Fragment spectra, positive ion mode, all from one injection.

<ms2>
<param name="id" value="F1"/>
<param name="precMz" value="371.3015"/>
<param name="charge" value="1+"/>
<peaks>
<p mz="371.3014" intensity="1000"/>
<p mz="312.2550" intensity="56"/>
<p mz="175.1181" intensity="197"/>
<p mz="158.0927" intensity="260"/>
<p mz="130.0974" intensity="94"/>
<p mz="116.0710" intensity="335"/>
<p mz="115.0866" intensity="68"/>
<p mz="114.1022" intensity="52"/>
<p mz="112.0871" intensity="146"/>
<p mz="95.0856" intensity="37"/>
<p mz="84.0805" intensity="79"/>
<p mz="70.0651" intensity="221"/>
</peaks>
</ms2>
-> Likely formula C19H38N4O3 ([M+H]+, ion C19H39N4O3+). Class: Carboxylic acids and derivatives. (p = 0.95). tR 11.4 min.
Peaks:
70.0651 C4H8N+
84.0805 C5H10N+
95.0856 C7H11+
112.0871 C5H10N3+
114.1022 C5H12N3+
115.0866 C5H11N2O+
116.0710 C5H10NO2+
130.0974 C5H12N3O+
158.0927 C6H12N3O2+
175.1181 C6H15N4O2+
371.3014 C19H39N4O3+ precursor

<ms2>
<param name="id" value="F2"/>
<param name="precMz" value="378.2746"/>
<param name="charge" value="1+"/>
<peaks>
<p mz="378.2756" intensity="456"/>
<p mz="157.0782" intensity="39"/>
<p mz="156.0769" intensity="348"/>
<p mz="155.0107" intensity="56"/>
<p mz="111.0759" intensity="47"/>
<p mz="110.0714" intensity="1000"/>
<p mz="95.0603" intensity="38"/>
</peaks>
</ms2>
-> Likely formula C21H35N3O3 ([M+H]+, ion C21H36N3O3+). (p = 0.98). tR 11.5 min.
Peaks:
110.0714 C5H8N3+
156.0769 C6H10N3O2+
378.2756 C21H36N3O3+ precursor

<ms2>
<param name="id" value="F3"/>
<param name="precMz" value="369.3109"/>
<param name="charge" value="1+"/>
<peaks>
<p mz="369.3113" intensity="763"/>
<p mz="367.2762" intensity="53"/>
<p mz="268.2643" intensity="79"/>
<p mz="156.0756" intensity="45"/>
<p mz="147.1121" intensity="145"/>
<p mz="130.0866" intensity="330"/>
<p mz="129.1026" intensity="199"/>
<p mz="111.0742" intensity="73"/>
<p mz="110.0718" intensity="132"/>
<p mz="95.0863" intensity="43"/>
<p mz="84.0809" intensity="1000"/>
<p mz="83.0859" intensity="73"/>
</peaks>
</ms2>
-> Likely formula C21H40N2O3 ([M+H]+, ion C21H41N2O3+). (p = 0.92). tR 11.6 min.
Peaks:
83.0859 C6H11+
84.0809 C5H10N+
95.0863 C7H11+
129.1026 C6H13N2O+
130.0866 C6H12NO2+
147.1121 C6H15N2O2+
268.2643 C17H34NO+
369.3113 C21H41N2O3+ precursor

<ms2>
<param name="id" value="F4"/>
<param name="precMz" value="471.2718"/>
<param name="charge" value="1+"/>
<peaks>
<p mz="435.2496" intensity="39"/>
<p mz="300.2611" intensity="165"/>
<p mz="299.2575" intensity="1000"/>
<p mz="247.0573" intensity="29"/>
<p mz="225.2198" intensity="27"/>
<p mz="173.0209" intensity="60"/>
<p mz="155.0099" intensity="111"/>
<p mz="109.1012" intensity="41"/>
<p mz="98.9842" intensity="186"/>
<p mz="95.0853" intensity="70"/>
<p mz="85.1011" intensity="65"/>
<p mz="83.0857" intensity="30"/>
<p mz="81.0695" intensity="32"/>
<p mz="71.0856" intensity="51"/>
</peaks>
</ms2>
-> [M+H]+ of LPG 15:0, C21H43O9P. (p = 0.95). tR 11.7 min.
Peaks:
71.0856 C5H11+
85.1011 C6H13+
95.0853 C7H11+
98.9842 H4O4P+
109.1012 C8H13+
155.0099 C3H8O5P+
173.0209 C3H10O6P+
299.2575 C18H35O3+

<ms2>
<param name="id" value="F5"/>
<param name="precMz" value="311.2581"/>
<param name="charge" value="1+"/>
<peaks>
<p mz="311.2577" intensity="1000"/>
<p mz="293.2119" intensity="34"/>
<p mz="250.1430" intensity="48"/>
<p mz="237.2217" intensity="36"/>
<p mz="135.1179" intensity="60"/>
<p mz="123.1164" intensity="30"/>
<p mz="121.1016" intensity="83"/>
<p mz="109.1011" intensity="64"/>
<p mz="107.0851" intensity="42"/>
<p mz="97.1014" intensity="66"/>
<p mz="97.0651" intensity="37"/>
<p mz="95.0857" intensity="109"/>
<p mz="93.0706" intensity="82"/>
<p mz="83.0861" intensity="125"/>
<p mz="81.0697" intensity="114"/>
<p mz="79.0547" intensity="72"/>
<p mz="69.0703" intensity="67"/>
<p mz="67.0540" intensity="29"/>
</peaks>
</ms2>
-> The ion is C19H35O3+. Class: Glycerolipids. (p = 1.00). tR 11.7 min.
Peaks:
67.0540 C5H7+
69.0703 C5H9+
79.0547 C6H7+
81.0697 C6H9+
83.0861 C6H11+
93.0706 C7H9+
95.0857 C7H11+
97.0651 C6H9O+
97.1014 C7H13+
107.0851 C8H11+
109.1011 C8H13+
121.1016 C9H13+
123.1164 C9H15+
237.2217 C16H29O+ loss of C3H6O2
311.2577 C19H35O3+ precursor

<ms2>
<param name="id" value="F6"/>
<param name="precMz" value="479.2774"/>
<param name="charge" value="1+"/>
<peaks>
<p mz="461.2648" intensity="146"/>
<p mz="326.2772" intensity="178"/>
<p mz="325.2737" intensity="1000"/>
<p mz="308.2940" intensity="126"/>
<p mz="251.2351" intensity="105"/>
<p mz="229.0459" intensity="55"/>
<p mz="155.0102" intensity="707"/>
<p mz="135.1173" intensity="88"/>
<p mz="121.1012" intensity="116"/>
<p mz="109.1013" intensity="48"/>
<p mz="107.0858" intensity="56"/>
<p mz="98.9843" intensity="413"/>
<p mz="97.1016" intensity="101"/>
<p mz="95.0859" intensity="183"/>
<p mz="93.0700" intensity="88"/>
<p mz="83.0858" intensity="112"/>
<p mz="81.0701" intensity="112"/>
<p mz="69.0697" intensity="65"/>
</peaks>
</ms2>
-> The ion is C23H44O8P+. Class: Glycerophospholipids. (p = 0.91). tR 11.8 min.
Peaks:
69.0697 C5H9+
81.0701 C6H9+
83.0858 C6H11+
93.0700 C7H9+
95.0859 C7H11+
97.1016 C7H13+
98.9843 H4O4P+
107.0858 C8H11+
109.1013 C8H13+
121.1012 C9H13+
135.1173 C10H15+
155.0102 C3H8O5P+
229.0459 C6H14O7P+
325.2737 C20H37O3+
461.2648 C23H42O7P+ loss of H2O

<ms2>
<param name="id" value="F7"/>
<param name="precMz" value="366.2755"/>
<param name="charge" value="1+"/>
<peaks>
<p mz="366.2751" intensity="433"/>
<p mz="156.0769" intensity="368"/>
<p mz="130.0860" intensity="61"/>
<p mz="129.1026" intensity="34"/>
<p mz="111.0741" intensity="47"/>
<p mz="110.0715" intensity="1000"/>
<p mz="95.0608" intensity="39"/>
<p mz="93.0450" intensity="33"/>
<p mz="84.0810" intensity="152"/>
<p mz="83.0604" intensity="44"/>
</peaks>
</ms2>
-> Likely formula C20H35N3O3 ([M+H]+, ion C20H36N3O3+). Class: Carboxylic acids and derivatives. (p = 0.98). tR 11.9 min.
Peaks:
83.0604 C4H7N2+
84.0810 C5H10N+
110.0715 C5H8N3+
130.0860 C6H12NO2+
156.0769 C6H10N3O2+
366.2751 C20H36N3O3+ precursor
Structure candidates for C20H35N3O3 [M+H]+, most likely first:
0.14 C14:0 N-Acyl Histidine, CCCCCCCCCCCCCC(=O)NC(Cc1cnc[nH]1)C(=O)O
0.86 none of these

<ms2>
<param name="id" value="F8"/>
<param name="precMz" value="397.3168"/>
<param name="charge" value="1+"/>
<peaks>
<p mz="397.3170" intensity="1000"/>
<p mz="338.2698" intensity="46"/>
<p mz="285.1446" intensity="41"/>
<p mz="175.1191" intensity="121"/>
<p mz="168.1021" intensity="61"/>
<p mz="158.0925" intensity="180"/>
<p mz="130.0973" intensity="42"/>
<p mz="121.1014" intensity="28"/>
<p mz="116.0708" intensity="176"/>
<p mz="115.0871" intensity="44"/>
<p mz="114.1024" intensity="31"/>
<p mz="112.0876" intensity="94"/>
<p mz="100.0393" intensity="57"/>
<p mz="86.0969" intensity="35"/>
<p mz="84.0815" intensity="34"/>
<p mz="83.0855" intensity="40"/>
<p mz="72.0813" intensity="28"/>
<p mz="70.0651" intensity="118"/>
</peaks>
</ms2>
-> Likely formula C21H40N4O3 ([M+H]+, ion C21H41N4O3+). Class: Carboxylic acids and derivatives. (p = 0.86). tR 12.0 min.
Peaks:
70.0651 C4H8N+
72.0813 C4H10N+
83.0855 C6H11+
84.0815 C5H10N+
86.0969 C5H12N+
100.0393 C4H6NO2+
112.0876 C5H10N3+
114.1024 C5H12N3+
115.0871 C5H11N2O+
116.0708 C5H10NO2+
121.1014 C9H13+
130.0973 C5H12N3O+
158.0925 C6H12N3O2+
168.1021 C9H14NO2+
175.1191 C6H15N4O2+
338.2698 C20H36NO3+ loss of CH5N3
397.3170 C21H41N4O3+ precursor

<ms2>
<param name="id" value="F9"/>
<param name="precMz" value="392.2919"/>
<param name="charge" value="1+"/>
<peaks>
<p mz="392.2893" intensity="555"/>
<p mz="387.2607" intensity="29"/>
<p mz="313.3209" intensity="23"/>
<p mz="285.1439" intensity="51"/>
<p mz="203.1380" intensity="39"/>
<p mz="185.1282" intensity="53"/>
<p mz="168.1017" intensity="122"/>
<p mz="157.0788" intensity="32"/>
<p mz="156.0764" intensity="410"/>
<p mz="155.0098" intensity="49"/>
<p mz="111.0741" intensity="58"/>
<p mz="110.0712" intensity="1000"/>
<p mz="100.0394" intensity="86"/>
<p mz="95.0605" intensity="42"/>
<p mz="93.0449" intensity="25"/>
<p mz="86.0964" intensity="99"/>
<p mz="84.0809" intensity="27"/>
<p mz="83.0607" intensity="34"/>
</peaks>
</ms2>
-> Likely formula C22H37N3O3 ([M+H]+, ion C22H38N3O3+). (p = 0.96). tR 12.2 min.
Peaks:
86.0964 C5H12N+
95.0605 C5H7N2+
100.0394 C4H6NO2+
110.0712 C5H8N3+
156.0764 C6H10N3O2+
168.1017 C9H14NO2+
185.1282 C9H17N2O2+
392.2893 C22H38N3O3+ precursor

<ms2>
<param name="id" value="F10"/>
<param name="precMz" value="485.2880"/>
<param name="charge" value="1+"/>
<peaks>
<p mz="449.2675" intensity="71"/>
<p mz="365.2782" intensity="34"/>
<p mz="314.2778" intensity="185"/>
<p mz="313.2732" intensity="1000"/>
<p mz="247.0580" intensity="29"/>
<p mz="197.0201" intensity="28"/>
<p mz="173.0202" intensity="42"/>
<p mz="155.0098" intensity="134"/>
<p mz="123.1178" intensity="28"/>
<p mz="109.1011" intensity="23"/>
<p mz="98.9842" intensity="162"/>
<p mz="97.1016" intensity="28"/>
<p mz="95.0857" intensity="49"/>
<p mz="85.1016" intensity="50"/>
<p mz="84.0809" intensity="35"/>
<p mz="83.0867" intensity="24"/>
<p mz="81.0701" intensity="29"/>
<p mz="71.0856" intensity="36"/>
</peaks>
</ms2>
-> Level 3: C22H45O9P | [M+H]+ | LPG 16:0 or isomer. Compound class: lysophosphatidylglycerol. tR 12.2 min.
Peaks:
109.1011 C8H13+
155.0098 C3H8O5P+
173.0202 C3H10O6P+
247.0580 C6H16O8P+
313.2732 C19H37O3+
449.2675 C22H42O7P+ loss of 2 H2O

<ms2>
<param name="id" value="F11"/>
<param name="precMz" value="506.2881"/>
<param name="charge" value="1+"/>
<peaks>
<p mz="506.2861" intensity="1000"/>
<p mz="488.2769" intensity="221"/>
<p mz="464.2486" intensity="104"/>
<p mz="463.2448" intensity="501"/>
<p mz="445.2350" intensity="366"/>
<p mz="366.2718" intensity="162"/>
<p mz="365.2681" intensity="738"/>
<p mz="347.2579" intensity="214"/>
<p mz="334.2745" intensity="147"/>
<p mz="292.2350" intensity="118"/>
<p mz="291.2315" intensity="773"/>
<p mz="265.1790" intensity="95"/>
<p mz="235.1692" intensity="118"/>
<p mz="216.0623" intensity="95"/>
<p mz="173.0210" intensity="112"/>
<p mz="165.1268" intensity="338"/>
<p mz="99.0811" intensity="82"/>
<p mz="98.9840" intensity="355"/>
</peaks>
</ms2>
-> Likely formula C24H44NO8P ([M+H]+, ion C24H45NO8P+). Class: Glycerophospholipids. (p = 0.98). tR 12.2 min.
Peaks:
98.9840 H4O4P+
99.0811 C6H11O+
165.1268 C11H17O+
173.0210 C3H10O6P+
216.0623 C5H15NO6P+
235.1692 C15H23O2+
265.1790 C16H25O3+
291.2315 C19H31O2+
334.2745 C21H36NO2+
347.2579 C22H35O3+
365.2681 C22H37O4+
445.2350 C22H38O7P+ loss of C2H7NO
463.2448 C22H40O8P+ loss of C2H5N
488.2769 C24H43NO7P+ loss of H2O
506.2861 C24H45NO8P+ precursor
Structure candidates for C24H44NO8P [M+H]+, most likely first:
0.11 CCCCCc1cc(C)c(CCCCCCCCC(=O)OCC(O)COP(=O)(O)OCCN)o1 (in silico)
0.03 CCCCCc1cc(C)c(CCCCCCCCC(=O)OC(CO)COP(=O)(O)OCCN)o1 (in silico)
0.86 none of these

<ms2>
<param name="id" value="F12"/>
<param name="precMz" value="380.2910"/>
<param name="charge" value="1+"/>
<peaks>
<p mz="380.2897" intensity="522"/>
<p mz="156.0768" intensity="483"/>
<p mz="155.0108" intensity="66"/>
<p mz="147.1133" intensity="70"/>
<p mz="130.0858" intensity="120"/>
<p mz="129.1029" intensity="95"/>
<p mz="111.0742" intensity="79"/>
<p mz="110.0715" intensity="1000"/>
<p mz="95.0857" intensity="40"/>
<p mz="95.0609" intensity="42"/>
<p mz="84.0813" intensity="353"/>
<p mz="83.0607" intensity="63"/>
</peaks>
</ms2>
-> Likely formula C21H37N3O3 ([M+H]+, ion C21H38N3O3+). Class: Carboxylic acids and derivatives. (p = 0.98). tR 12.3 min.
Peaks:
83.0607 C4H7N2+
84.0813 C5H10N+
95.0609 C5H7N2+
95.0857 C7H11+
110.0715 C5H8N3+
129.1029 C6H13N2O+
130.0858 C6H12NO2+
147.1133 C6H15N2O2+
156.0768 C6H10N3O2+
380.2897 C21H38N3O3+ precursor

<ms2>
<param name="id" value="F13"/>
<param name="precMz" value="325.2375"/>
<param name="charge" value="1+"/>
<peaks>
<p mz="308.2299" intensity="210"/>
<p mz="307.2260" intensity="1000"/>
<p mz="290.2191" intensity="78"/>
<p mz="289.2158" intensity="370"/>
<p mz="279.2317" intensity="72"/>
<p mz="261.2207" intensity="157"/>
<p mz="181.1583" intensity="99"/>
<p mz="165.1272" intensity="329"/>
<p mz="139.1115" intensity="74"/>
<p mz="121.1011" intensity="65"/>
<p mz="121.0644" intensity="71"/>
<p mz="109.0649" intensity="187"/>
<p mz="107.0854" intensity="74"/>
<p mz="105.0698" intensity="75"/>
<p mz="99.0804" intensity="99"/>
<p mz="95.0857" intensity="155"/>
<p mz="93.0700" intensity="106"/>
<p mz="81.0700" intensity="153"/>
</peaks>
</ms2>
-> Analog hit: FA 18:2;O | [M+H]+ | delta +27.9949 | +CO. (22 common, 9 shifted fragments) Ion C19H33O4+, neutral C19H32O4. The formula is firmer than the structure. tR 12.4 min.
Peaks:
81.0700 C6H9+
93.0700 C7H9+
95.0857 C7H11+
99.0804 C6H11O+
105.0698 C8H9+
107.0854 C8H11+
109.0649 C7H9O+
121.0644 C8H9O+
121.1011 C9H13+
139.1115 C9H15O+
165.1272 C11H17O+
181.1583 C12H21O+
261.2207 C18H29O+ loss of CH2O2 + H2O
279.2317 C18H31O2+ loss of CH2O2
289.2158 C19H29O2+ loss of 2 H2O
307.2260 C19H31O3+ loss of H2O

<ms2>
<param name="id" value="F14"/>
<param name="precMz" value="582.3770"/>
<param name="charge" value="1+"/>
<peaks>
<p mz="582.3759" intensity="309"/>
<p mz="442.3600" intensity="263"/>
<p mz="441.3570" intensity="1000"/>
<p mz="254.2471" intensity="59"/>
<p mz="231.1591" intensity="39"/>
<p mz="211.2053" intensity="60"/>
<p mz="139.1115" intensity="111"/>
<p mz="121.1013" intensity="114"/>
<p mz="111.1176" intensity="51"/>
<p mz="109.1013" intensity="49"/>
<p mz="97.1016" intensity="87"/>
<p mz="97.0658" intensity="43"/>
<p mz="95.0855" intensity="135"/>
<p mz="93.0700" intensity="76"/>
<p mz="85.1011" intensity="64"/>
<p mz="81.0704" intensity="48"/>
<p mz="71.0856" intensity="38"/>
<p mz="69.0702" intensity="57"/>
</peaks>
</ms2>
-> The ion is C28H57NO9P+. Class: Glycerophospholipids. (p = 0.97). tR 12.9 min.
Peaks:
69.0702 C5H9+
81.0704 C6H9+
85.1011 C6H13+
93.0700 C7H9+
95.0855 C7H11+
97.1016 C7H13+
109.1013 C8H13+
111.1176 C8H15+
121.1013 C9H13+
139.1115 C9H15O+
211.2053 C14H27O+
254.2471 C16H32NO+
441.3570 C26H49O5+
582.3759 C28H57NO9P+ precursor

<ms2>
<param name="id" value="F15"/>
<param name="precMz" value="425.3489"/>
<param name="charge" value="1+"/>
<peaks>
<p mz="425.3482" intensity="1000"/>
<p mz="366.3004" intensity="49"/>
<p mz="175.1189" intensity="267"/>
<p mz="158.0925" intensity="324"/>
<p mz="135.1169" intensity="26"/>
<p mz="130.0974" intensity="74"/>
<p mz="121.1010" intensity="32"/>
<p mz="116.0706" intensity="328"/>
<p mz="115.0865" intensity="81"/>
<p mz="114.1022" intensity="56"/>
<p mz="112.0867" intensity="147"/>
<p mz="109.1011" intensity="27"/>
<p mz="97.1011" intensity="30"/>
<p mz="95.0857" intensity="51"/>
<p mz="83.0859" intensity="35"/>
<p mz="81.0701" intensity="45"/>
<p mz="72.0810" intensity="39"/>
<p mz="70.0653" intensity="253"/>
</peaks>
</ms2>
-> Likely formula C23H44N4O3 ([M+H]+, ion C23H45N4O3+). Class: Carboxylic acids and derivatives. (p = 0.98). tR 13.1 min.
Peaks:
70.0653 C4H8N+
72.0810 C4H10N+
81.0701 C6H9+
83.0859 C6H11+
95.0857 C7H11+
97.1011 C7H13+
109.1011 C8H13+
112.0867 C5H10N3+
114.1022 C5H12N3+
115.0865 C5H11N2O+
116.0706 C5H10NO2+
121.1010 C9H13+
130.0974 C5H12N3O+
135.1169 C10H15+
158.0925 C6H12N3O2+
175.1189 C6H15N4O2+
366.3004 C22H40NO3+ loss of CH5N3
425.3482 C23H45N4O3+ precursor

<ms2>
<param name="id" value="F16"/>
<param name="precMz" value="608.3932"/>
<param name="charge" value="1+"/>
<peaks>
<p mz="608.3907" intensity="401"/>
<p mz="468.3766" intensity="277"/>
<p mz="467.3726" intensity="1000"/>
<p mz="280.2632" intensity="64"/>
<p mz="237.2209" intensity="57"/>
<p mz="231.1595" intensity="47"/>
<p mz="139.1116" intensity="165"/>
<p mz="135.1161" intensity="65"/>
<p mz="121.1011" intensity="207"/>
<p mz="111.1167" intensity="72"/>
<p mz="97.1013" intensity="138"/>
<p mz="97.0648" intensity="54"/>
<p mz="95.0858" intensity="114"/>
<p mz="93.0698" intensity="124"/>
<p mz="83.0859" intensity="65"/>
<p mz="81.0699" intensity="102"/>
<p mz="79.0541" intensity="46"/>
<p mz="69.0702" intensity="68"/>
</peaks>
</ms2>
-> The ion is C30H59NO9P+. Class: Glycerophospholipids. (p = 0.95). tR 13.2 min.
Peaks:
69.0702 C5H9+
79.0541 C6H7+
81.0699 C6H9+
83.0859 C6H11+
93.0698 C7H9+
95.0858 C7H11+
97.0648 C6H9O+
97.1013 C7H13+
111.1167 C8H15+
121.1011 C9H13+
135.1161 C10H15+
139.1116 C9H15O+
231.1595 C12H23O4+
237.2209 C16H29O+
280.2632 C18H34NO+
467.3726 C28H51O5+
608.3907 C30H59NO9P+ precursor

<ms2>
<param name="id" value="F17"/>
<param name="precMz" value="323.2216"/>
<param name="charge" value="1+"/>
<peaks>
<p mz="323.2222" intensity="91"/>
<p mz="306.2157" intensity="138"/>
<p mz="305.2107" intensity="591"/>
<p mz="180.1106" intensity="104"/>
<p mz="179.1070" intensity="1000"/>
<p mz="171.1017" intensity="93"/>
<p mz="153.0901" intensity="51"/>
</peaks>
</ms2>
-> Best ion formula, uncertain: C19H31O4+. (p = 0.62). tR 13.7 min.
Peaks:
153.0901 C9H13O2+
171.1017 C9H15O3+
179.1070 C11H15O2+
305.2107 C19H29O3+ loss of H2O
323.2222 C19H31O4+ precursor

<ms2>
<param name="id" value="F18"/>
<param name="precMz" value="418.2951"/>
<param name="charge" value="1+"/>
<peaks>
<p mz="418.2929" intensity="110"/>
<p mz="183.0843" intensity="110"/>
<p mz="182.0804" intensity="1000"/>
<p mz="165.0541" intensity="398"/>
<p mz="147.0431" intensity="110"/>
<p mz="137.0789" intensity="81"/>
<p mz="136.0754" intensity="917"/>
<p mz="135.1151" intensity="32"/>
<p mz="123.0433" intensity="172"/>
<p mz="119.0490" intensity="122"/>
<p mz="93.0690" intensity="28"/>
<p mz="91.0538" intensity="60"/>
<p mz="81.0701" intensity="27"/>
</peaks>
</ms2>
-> Likely formula C25H39NO4 ([M+H]+, ion C25H40NO4+). Class: Carboxylic acids and derivatives. (p = 0.97). tR 14.0 min.
Peaks:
91.0538 C7H7+
119.0490 C8H7O+
123.0433 C7H7O2+
136.0754 C8H10NO+
147.0431 C9H7O2+
165.0541 C9H9O3+
182.0804 C9H12NO3+
418.2929 C25H40NO4+ precursor

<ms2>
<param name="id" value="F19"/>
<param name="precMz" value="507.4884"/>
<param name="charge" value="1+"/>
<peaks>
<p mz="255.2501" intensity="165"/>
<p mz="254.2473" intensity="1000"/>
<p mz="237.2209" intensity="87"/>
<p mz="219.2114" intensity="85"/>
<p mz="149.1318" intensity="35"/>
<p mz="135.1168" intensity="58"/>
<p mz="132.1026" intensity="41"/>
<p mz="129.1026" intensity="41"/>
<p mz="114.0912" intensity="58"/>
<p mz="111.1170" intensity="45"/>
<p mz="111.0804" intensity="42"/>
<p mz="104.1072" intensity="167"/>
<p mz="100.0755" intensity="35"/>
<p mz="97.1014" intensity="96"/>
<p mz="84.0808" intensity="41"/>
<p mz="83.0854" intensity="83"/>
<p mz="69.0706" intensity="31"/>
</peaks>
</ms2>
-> The ion is C32H63N2O2+. (p = 0.91). tR 14.2 min.
Peaks:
83.0854 C6H11+
84.0808 C5H10N+
97.1014 C7H13+
104.1072 C5H14NO+
111.0804 C7H11O+
111.1170 C8H15+
114.0912 C6H12NO+
129.1026 C6H13N2O+
132.1026 C6H14NO2+
135.1168 C10H15+
219.2114 C16H27+
237.2209 C16H29O+
254.2473 C16H32NO+

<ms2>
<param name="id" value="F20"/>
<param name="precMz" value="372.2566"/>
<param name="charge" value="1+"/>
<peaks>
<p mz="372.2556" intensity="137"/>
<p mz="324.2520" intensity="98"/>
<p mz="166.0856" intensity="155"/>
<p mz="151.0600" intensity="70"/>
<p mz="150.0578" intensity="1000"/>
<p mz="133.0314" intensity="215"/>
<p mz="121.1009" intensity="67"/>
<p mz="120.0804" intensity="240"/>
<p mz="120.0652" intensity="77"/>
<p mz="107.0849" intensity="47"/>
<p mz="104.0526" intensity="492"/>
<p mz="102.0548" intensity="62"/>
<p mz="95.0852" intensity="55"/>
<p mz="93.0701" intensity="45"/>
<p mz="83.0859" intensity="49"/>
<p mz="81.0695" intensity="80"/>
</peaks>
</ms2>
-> Likely formula C20H37NO3S ([M+H]+, ion C20H38NO3S+). Class: Carboxylic acids and derivatives. (p = 0.98). tR 14.3 min.
Peaks:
81.0695 C6H9+
83.0859 C6H11+
93.0701 C7H9+
95.0852 C7H11+
102.0548 C4H8NO2+
104.0526 C4H10NS+
107.0849 C8H11+
120.0652 C4H10NO3+
120.0804 C8H10N+
121.1009 C9H13+
133.0314 C5H9O2S+
150.0578 C5H12NO2S+
166.0856 C9H12NO2+
324.2520 C19H34NO3+ loss of CH4S
372.2556 C20H38NO3S+ precursor

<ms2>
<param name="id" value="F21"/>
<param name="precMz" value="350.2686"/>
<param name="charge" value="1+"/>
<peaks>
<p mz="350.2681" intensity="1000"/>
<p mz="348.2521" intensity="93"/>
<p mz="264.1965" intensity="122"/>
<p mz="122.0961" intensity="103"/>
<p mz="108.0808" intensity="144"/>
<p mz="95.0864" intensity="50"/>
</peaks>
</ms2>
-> The ion is C21H36NO3+. (p = 0.99). tR 14.4 min.
Peaks:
95.0864 C7H11+
108.0808 C7H10N+
122.0961 C8H12N+
264.1965 C16H26NO2+ loss of C5H10O
350.2681 C21H36NO3+ precursor
Structure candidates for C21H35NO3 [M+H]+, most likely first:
0.23 3-(4-dodecanoyl-3,5-dimethyl-1H-pyrrol-2-yl)propanoic acid, CCCCCCCCCCCC(=O)c1c(C)[nH]c(CCC(=O)O)c1C
0.08 CC12CCC3C(CCC4CC(=NOCCO)CCC43C)C1CCC2O
0.07 2-(4-dodecanoyl-1,3,5-trimethylpyrrol-2-yl)acetic acid, CCCCCCCCCCCC(=O)c1c(C)c(CC(=O)O)n(C)c1C
0.62 none of these

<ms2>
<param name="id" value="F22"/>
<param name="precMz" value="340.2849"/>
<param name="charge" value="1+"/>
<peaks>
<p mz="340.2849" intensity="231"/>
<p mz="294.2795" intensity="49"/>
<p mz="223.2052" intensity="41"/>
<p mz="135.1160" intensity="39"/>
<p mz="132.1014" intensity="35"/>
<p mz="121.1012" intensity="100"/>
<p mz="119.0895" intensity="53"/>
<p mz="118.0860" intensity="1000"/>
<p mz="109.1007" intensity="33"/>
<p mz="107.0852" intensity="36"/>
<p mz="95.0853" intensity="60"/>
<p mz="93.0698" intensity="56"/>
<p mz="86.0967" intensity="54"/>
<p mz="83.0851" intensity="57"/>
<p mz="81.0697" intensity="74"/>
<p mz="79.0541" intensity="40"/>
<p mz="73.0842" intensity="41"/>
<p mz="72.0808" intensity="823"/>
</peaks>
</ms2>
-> Likely formula C20H37NO3 ([M+H]+, ion C20H38NO3+). Class: Carboxylic acids and derivatives. (p = 0.94). tR 14.5 min.
Peaks:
72.0808 C4H10N+
81.0697 C6H9+
83.0851 C6H11+
86.0967 C5H12N+
93.0698 C7H9+
95.0853 C7H11+
118.0860 C5H12NO2+
121.1012 C9H13+
223.2052 C15H27O+
294.2795 C19H36NO+ loss of CH2O2
340.2849 C20H38NO3+ precursor

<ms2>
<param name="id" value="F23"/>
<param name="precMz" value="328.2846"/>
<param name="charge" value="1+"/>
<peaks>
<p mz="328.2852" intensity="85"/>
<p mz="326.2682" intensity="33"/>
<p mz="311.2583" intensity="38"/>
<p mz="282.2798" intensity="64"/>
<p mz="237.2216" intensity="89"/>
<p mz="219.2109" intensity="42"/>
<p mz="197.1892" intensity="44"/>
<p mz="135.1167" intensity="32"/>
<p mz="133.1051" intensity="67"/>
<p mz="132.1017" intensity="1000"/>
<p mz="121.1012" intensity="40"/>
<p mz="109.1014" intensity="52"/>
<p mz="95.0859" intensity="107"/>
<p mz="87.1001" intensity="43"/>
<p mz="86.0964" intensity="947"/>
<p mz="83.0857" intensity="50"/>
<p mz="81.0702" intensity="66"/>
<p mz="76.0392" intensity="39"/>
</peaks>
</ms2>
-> C19H37NO3, [M+H]+, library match (level 2). SMILES CCCCCCCCCCCCC(=O)NC(CC(C)C)C(=O)O Chain isomers are possible. tR 14.5 min.
Peaks:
81.0702 C6H9+
86.0964 C5H12N+
95.0859 C7H11+
109.1014 C8H13+
132.1017 C6H14NO2+
197.1892 C13H25O+
328.2852 C19H38NO3+ precursor

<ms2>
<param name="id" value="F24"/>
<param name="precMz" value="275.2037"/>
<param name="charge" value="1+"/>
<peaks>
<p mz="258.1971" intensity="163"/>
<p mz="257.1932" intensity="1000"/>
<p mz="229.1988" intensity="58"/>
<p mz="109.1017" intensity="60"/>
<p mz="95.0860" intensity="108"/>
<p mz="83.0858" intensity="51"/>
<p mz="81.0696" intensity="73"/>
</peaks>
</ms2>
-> The ion is C15H31O2S+. (p = 0.95). tR 14.6 min.
Peaks:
81.0696 C6H9+
83.0858 C6H11+
95.0860 C7H11+
109.1017 C8H13+
229.1988 C14H29S+ loss of CH2O2
257.1932 C15H29OS+ loss of H2O

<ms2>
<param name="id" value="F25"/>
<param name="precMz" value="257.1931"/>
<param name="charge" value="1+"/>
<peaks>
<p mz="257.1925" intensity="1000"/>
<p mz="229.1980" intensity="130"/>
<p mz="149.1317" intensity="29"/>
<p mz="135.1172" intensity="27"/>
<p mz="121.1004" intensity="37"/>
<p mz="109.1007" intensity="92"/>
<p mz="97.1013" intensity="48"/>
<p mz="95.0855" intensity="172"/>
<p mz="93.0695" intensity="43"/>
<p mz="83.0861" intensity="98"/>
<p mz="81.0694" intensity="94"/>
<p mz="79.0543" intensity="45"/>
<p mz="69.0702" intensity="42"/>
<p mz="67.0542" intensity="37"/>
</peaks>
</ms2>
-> The ion is C15H29OS+. This ion alone may not settle the call. (p = 0.92) Possibly an in-source product of F24. tR 14.6 min.
Peaks:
67.0542 C5H7+
69.0702 C5H9+
79.0543 C6H7+
81.0694 C6H9+
83.0861 C6H11+
93.0695 C7H9+
95.0855 C7H11+
97.1013 C7H13+
109.1007 C8H13+
121.1004 C9H13+
135.1172 C10H15+
149.1317 C11H17+
229.1980 C14H29S+ loss of CO
257.1925 C15H29OS+ precursor

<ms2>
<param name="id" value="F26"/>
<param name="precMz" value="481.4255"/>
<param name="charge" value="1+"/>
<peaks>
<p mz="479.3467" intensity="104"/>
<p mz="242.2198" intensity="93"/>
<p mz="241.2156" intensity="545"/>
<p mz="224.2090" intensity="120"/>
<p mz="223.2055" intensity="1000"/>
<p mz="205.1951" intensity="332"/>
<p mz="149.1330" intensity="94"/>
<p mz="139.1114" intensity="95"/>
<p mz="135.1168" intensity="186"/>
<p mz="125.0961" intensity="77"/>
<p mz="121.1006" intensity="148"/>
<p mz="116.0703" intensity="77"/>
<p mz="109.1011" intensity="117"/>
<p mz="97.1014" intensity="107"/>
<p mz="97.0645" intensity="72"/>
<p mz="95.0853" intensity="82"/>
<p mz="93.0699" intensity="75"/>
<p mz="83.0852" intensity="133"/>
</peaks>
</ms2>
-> The ion is C30H57O4+. (p = 0.96). tR 14.9 min.
Peaks:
83.0852 C6H11+
93.0699 C7H9+
95.0853 C7H11+
97.0645 C6H9O+
97.1014 C7H13+
109.1011 C8H13+
121.1006 C9H13+
125.0961 C8H13O+
135.1168 C10H15+
139.1114 C9H15O+
149.1330 C11H17+
205.1951 C15H25+
223.2055 C15H27O+
241.2156 C15H29O2+

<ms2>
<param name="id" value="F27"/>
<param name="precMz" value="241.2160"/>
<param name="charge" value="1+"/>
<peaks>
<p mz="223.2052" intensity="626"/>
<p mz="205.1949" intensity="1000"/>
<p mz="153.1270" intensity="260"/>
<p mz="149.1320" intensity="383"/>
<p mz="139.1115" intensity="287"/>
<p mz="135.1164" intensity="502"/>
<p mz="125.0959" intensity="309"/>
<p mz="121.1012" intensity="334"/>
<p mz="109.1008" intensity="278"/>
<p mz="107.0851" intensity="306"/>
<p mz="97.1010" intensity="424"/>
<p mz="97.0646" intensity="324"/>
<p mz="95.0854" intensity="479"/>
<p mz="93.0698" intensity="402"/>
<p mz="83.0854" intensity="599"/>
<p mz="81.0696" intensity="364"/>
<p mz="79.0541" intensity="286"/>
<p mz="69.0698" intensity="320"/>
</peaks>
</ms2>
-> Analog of FA 14:1; mass difference +14.0157, +CH2. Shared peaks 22, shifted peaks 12. Ion C15H29O2+, neutral C15H28O2. Likely change: one more CH2 (methylated form or homolog). The formula is firmer than the structure. tR 14.9 min.
Peaks:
69.0698 C5H9+
79.0541 C6H7+
81.0696 C6H9+
83.0854 C6H11+
93.0698 C7H9+
95.0854 C7H11+
97.0646 C6H9O+
97.1010 C7H13+
107.0851 C8H11+
109.1008 C8H13+
121.1012 C9H13+
125.0959 C8H13O+
139.1115 C9H15O+
153.1270 C10H17O+ loss of C5H12O
205.1949 C15H25+ loss of 2 H2O
223.2052 C15H27O+ loss of H2O

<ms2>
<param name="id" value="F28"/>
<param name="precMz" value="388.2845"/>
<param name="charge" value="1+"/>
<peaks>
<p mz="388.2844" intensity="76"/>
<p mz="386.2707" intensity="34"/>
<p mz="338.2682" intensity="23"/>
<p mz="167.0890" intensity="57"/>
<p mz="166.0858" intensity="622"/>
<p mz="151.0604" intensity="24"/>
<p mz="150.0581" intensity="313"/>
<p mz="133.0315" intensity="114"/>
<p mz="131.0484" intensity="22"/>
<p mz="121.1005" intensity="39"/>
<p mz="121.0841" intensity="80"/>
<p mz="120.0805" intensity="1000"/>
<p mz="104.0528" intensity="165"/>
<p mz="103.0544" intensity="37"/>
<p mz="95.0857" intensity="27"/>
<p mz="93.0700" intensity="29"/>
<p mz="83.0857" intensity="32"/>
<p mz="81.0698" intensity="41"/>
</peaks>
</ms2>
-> Likely formula C24H37NO3 ([M+H]+, ion C24H38NO3+). Class: Carboxylic acids and derivatives. (p = 0.96). tR 15.0 min.
Peaks:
81.0698 C6H9+
120.0805 C8H10N+
166.0858 C9H12NO2+
388.2844 C24H38NO3+ precursor

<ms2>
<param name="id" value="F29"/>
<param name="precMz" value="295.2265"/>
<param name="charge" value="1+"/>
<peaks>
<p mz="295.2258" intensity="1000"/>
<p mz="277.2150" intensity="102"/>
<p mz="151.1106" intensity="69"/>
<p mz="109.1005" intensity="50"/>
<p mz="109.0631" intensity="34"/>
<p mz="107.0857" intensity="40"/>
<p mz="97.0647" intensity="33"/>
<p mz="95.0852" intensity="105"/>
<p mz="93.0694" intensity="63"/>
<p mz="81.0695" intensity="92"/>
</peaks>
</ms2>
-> The ion is C18H31O3+. (p = 0.99). tR 15.1 min.
Peaks:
81.0695 C6H9+
93.0694 C7H9+
95.0852 C7H11+
97.0647 C6H9O+
107.0857 C8H11+
109.1005 C8H13+
277.2150 C18H29O2+ loss of H2O
295.2258 C18H31O3+ precursor

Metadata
Listed for the study as a whole: Burkholderia thailandensis E264, Vibrio coralliilyticus, Pseudoalteromonas
MS platform: impact II
Preparation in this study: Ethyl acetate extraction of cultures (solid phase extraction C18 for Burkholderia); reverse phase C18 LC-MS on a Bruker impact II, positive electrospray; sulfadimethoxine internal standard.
This injection: extract: dried (lyophilized) material; material: bacterial culture from coral isolate
